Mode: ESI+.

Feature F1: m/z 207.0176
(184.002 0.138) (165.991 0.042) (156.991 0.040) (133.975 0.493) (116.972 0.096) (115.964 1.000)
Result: Not annotated. Retention 494 s.

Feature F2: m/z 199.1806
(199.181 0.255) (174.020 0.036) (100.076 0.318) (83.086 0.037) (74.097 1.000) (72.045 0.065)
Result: C11H23N2O+; most likely C11H22N2O as [M+H]+. No structure assigned. Retention 499 s.
Possible structures for C11H22N2O [M+H]+ (probability): 3-cyclohexyl-1,1-diethylurea, CCN(CC)C(=O)NC1CCCCC1: 0.20; something else: 0.80
Fragment ions: 72.045 C3H6NO+; 74.097 C4H12N+; 100.076 C5H10NO+; 199.181 precursor

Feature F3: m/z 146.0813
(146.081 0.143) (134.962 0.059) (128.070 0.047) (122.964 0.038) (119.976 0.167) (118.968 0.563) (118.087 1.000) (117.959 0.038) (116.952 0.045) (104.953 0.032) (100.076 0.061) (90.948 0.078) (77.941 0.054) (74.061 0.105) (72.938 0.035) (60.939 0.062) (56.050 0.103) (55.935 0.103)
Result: Ion formula C6H12NO3+; adduct and structure open. Retention 501 s.
Possible structures (probability): 4-(2-hydroxyethyl)morpholin-2-one, O=C1CN(CCO)CCO1 as [M+H]+: 0.12; Bicine, O=C(O)CN(CCO)CCO as [M+H-H2O]+: 0.10; something else: 0.78
Fragment ions: 56.050 C3H6N+; 74.061 C3H8NO+; 100.076 C5H10NO+; 118.087 C5H12NO2+; 128.070 C6H10NO2+; 146.081 precursor

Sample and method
MS platform: Q Exactive HF
Run type: blank
Method: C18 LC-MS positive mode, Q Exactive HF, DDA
Data set: Botrytis-Bacillus - Interaction
